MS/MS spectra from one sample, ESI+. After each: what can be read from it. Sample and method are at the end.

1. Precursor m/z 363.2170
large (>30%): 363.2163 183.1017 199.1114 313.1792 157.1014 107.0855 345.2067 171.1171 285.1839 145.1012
C21H31O5+; most likely C21H30O5 as [M+H]+. No structure assigned. Confidence 0.71. Retention 9.5 min.
Chance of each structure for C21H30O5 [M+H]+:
  C=C1C2CCC3C4(C)C(CCC5(C)C(=O)OC(O)C54)C(O)C3(C2)C1OC: 0.07
  ludongnin G, COC1OCC2(C)CCCC3(COC(=O)C45CC(CCC43)C(C)C5=O)C12: 0.05
  COC1CC2C3(C)CCC(OC3=O)C2(C)C23CCC(C(C)C)(C=C12)OO3: 0.05
  COC1CC23COC(=O)C2=CCCC3C(C)(CCC2COC(=O)C2)C1C: 0.05
  not listed: 0.78
Annotated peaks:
  m/z 107.0855 C8H11+
  m/z 157.1014 C12H13+
  m/z 171.1171 C13H15+
  m/z 183.1017 C10H15O3+
  m/z 199.1114 C14H15O+
  m/z 285.1839 C19H25O2+ loss of C2H6O3
  m/z 313.1792 C20H25O3+ loss of CH6O2
  m/z 345.2067 C21H29O4+ loss of H2O
  m/z 363.2163 C21H31O5+ (precursor)

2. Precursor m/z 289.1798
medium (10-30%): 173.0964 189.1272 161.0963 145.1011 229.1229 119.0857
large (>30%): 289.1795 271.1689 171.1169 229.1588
Composition C18H25O3+; not identified further. Confidence 1.00. Retention 9.4 min.
Annotated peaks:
  m/z 119.0857 C9H11+
  m/z 161.0963 C11H13O+
  m/z 171.1169 C13H15+
  m/z 173.0964 C12H13O+
  m/z 189.1272 C13H17O+
  m/z 229.1229 C15H17O2+ loss of C3H8O
  m/z 229.1588 C16H21O+ loss of C2H4O2
  m/z 271.1689 C18H23O2+ loss of H2O
  m/z 289.1795 C18H25O3+ (precursor)

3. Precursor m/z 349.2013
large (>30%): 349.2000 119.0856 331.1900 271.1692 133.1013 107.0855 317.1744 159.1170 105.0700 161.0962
C20H29O5+; most likely C20H28O5 as [M+H]+. No structure assigned. Confidence 0.86. Retention 9.5 min.
Annotated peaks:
  m/z 105.0700 C8H9+
  m/z 107.0855 C8H11+
  m/z 119.0856 C9H11+
  m/z 159.1170 C12H15+
  m/z 161.0962 C11H13O+
  m/z 271.1692 C18H23O2+ loss of C2H6O3
  m/z 317.1744 C19H25O4+ loss of CH4O
  m/z 331.1900 C20H27O4+ loss of H2O
  m/z 349.2000 C20H29O5+ (precursor)

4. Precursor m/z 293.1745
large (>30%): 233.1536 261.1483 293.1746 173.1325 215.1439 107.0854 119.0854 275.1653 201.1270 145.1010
Composition C17H25O4+; not identified further. Confidence 1.00. Retention 9.5 min.
Annotated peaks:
  m/z 107.0854 C8H11+
  m/z 119.0854 C9H11+
  m/z 173.1325 C13H17+
  m/z 201.1270 C14H17O+ loss of C3H8O3
  m/z 215.1439 C15H19O+ loss of C2H6O3
  m/z 233.1536 C15H21O2+ loss of C2H4O2
  m/z 261.1483 C16H21O3+ loss of CH4O
  m/z 293.1746 C17H25O4+ (precursor)

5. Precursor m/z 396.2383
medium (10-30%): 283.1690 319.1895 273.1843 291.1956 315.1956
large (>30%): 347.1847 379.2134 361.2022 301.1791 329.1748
C21H34NO6+; most likely C21H30O6 as [M+NH4]+. No structure assigned. Confidence 0.96. Retention 9.3 min.
Annotated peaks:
  m/z 273.1843 C18H25O2+
  m/z 283.1690 C19H23O2+
  m/z 291.1956 C18H27O3+
  m/z 301.1791 C19H25O3+ loss of C2H9NO3
  m/z 315.1956 C20H27O3+ loss of CH7NO3
  m/z 319.1895 C19H27O4+ loss of C2H7NO2
  m/z 329.1748 C20H25O4+ loss of CH9NO2
  m/z 347.1847 C20H27O5+ loss of CH7NO

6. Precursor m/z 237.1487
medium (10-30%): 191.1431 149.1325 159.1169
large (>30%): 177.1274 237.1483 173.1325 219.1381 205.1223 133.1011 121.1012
C14H21O3+; most likely C14H20O3 as [M+H]+. No structure assigned. Confidence 0.85. Retention 9.5 min.
Annotated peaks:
  m/z 149.1325 C11H17+ loss of C3H4O3
  m/z 159.1169 C12H15+ loss of C2H6O3
  m/z 173.1325 C13H17+ loss of CH2O2 + H2O
  m/z 177.1274 C12H17O+ loss of C2H4O2
  m/z 191.1431 C13H19O+ loss of CH2O2
  m/z 205.1223 C13H17O2+ loss of CH4O
  m/z 219.1381 C14H19O2+ loss of H2O
  m/z 237.1483 C14H21O3+ (precursor)

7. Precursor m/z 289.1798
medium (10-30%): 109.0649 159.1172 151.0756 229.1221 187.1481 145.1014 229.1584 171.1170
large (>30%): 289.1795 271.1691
Composition C18H25O3+; not identified further. Confidence 0.98. Retention 9.2 min.
Annotated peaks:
  m/z 109.0649 C7H9O+
  m/z 151.0756 C9H11O2+
  m/z 159.1172 C12H15+
  m/z 171.1170 C13H15+
  m/z 187.1481 C14H19+
  m/z 229.1221 C15H17O2+ loss of C3H8O
  m/z 229.1584 C16H21O+ loss of C2H4O2
  m/z 271.1691 C18H23O2+ loss of H2O
  m/z 289.1795 C18H25O3+ (precursor)

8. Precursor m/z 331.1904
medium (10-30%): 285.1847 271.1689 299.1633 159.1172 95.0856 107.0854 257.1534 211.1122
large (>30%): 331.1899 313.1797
Composition C20H27O4+; not identified further. Confidence 1.00. Retention 9.4 min.
Annotated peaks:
  m/z 95.0856 C7H11+
  m/z 107.0854 C8H11+
  m/z 159.1172 C12H15+
  m/z 211.1122 C15H15O+
  m/z 257.1534 C17H21O2+ loss of C3H6O2
  m/z 271.1689 C18H23O2+ loss of C2H4O2
  m/z 285.1847 C19H25O2+ loss of CH2O2
  m/z 299.1633 C19H23O3+ loss of CH4O
  m/z 313.1797 C20H25O3+ loss of H2O
  m/z 331.1899 C20H27O4+ (precursor)

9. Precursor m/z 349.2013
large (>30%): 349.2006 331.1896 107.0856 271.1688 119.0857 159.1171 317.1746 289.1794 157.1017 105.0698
C20H29O5+; most likely C20H28O5 as [M+H]+. No structure assigned. Confidence 0.86. Retention 9.2 min.
Annotated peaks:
  m/z 105.0698 C8H9+
  m/z 107.0856 C8H11+
  m/z 119.0857 C9H11+
  m/z 157.1017 C12H13+
  m/z 159.1171 C12H15+
  m/z 271.1688 C18H23O2+ loss of C2H6O3
  m/z 289.1794 C18H25O3+ loss of C2H4O2
  m/z 317.1746 C19H25O4+ loss of CH4O
  m/z 331.1896 C20H27O4+ loss of H2O
  m/z 349.2006 C20H29O5+ (precursor)

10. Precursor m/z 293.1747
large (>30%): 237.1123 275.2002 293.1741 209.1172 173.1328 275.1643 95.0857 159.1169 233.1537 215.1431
Composition C17H25O4+; not identified further. Confidence 1.00. Retention 9.3 min.
Annotated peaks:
  m/z 95.0857 C7H11+
  m/z 159.1169 C12H15+
  m/z 173.1328 C13H17+
  m/z 209.1172 C12H17O3+ loss of C5H8O
  m/z 215.1431 C15H19O+ loss of C2H6O3
  m/z 233.1537 C15H21O2+ loss of C2H4O2
  m/z 237.1123 C13H17O4+ loss of C4H8
  m/z 275.1643 C17H23O3+ loss of H2O
  m/z 293.1741 C17H25O4+ (precursor)

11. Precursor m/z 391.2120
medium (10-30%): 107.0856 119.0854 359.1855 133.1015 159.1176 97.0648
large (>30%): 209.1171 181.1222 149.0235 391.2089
Composition C22H31O6+; not identified further. Confidence 0.99. Retention 9.3 min.
Annotated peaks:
  m/z 97.0648 C6H9O+
  m/z 107.0856 C8H11+
  m/z 119.0854 C9H11+
  m/z 149.0235 C8H5O3+
  m/z 159.1176 C12H15+
  m/z 181.1222 C11H17O2+
  m/z 209.1171 C12H17O3+
  m/z 359.1855 C21H27O5+ loss of CH4O
  m/z 391.2089 C22H31O6+ (precursor)

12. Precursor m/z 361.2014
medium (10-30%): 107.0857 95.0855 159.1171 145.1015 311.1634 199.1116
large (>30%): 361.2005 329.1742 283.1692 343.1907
Composition C21H29O5+; not identified further. Confidence 1.00. Retention 9.3 min.
Annotated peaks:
  m/z 95.0855 C7H11+
  m/z 107.0857 C8H11+
  m/z 159.1171 C12H15+
  m/z 199.1116 C14H15O+
  m/z 283.1692 C19H23O2+ loss of C2H6O3
  m/z 311.1634 C20H23O3+ loss of CH6O2
  m/z 329.1742 C20H25O4+ loss of CH4O
  m/z 343.1907 C21H27O4+ loss of H2O
  m/z 361.2005 C21H29O5+ (precursor)

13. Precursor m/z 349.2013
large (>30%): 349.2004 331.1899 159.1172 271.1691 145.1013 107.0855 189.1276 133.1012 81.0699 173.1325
C20H29O5+; most likely C20H28O5 as [M+H]+. No structure assigned. Confidence 0.85. Retention 9.4 min.
Annotated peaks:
  m/z 81.0699 C6H9+
  m/z 107.0855 C8H11+
  m/z 159.1172 C12H15+
  m/z 173.1325 C13H17+
  m/z 189.1276 C13H17O+
  m/z 271.1691 C18H23O2+ loss of C2H6O3
  m/z 331.1899 C20H27O4+ loss of H2O
  m/z 349.2004 C20H29O5+ (precursor)

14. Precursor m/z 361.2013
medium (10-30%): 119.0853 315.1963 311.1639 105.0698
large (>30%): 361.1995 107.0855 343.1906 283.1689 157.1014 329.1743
Composition C21H29O5+; not identified further. Confidence 1.00. Retention 9.5 min.
Annotated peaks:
  m/z 105.0698 C8H9+
  m/z 107.0855 C8H11+
  m/z 119.0853 C9H11+
  m/z 157.1014 C12H13+
  m/z 283.1689 C19H23O2+ loss of C2H6O3
  m/z 311.1639 C20H23O3+ loss of CH6O2
  m/z 315.1963 C20H27O3+ loss of CH2O2
  m/z 329.1743 C20H25O4+ loss of CH4O
  m/z 343.1906 C21H27O4+ loss of H2O
  m/z 361.1995 C21H29O5+ (precursor)

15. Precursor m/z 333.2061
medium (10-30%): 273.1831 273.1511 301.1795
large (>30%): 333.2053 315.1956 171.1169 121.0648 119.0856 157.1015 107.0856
Composition C20H29O4+; not identified further. Confidence 0.99. Retention 9.4 min.
Annotated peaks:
  m/z 107.0856 C8H11+
  m/z 119.0856 C9H11+
  m/z 121.0648 C8H9O+
  m/z 157.1015 C12H13+
  m/z 171.1169 C13H15+
  m/z 301.1795 C19H25O3+ loss of CH4O
  m/z 315.1956 C20H27O3+ loss of H2O
  m/z 333.2053 C20H29O4+ (precursor)

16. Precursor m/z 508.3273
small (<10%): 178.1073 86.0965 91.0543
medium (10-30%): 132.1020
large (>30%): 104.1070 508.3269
Composition C28H46NO7+; not identified further. Confidence 0.93. Retention 9.4 min.
Annotated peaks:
  m/z 86.0965 C5H12N+
  m/z 104.1070 C5H14NO+
  m/z 132.1020 C6H14NO2+
  m/z 178.1073 C7H16NO4+
  m/z 508.3269 C28H46NO7+ (precursor)

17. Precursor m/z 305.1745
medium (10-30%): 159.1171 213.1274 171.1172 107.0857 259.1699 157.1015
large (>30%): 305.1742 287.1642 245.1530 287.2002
Composition C18H25O4+; not identified further. Confidence 1.00. Retention 9.4 min.
Annotated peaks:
  m/z 107.0857 C8H11+
  m/z 157.1015 C12H13+
  m/z 159.1171 C12H15+
  m/z 171.1172 C13H15+
  m/z 213.1274 C15H17O+ loss of C3H8O3
  m/z 245.1530 C16H21O2+ loss of C2H4O2
  m/z 259.1699 C17H23O2+ loss of CH2O2
  m/z 287.1642 C18H23O3+ loss of H2O
  m/z 305.1742 C18H25O4+ (precursor)

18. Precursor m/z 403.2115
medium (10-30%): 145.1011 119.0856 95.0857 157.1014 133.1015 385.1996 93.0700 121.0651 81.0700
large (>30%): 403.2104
Composition C23H31O6+; not identified further. Confidence 1.00. Retention 9.3 min.
Annotated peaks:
  m/z 81.0700 C6H9+
  m/z 93.0700 C7H9+
  m/z 95.0857 C7H11+
  m/z 119.0856 C9H11+
  m/z 121.0651 C8H9O+
  m/z 157.1014 C12H13+
  m/z 385.1996 C23H29O5+ loss of H2O
  m/z 403.2104 C23H31O6+ (precursor)

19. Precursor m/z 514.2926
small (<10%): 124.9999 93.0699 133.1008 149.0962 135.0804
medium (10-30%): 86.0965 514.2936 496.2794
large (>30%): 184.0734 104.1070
Lipid: LPC 18:5 (C26H44NO7P, [M+H]+). Double-bond position and branching are not determined. Retention 9.4 min.
Annotated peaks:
  m/z 86.0965 C5H12N+
  m/z 93.0699 C7H9+
  m/z 104.1070 C5H14NO+
  m/z 124.9999 C2H6O4P+
  m/z 149.0962 C10H13O+
  m/z 184.0734 C5H15NO4P+
  m/z 514.2936 C26H45NO7P+ (precursor)

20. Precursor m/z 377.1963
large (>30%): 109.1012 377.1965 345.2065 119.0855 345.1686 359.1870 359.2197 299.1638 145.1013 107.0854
Composition C21H29O6+; not identified further. Confidence 0.99. Retention 9.3 min.
Annotated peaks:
  m/z 107.0854 C8H11+
  m/z 109.1012 C8H13+
  m/z 119.0855 C9H11+
  m/z 299.1638 C19H23O3+ loss of C2H6O3
  m/z 345.1686 C20H25O5+ loss of CH4O
  m/z 377.1965 C21H29O6+ (precursor)

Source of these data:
Source given for the study: environmental samples
Instrument: Q Exactive
Material: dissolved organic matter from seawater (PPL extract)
Extract: solid phase extraction (PPL), methanol
Method: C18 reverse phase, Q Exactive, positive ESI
Dataset: Lab ETNP 2017 and 2018
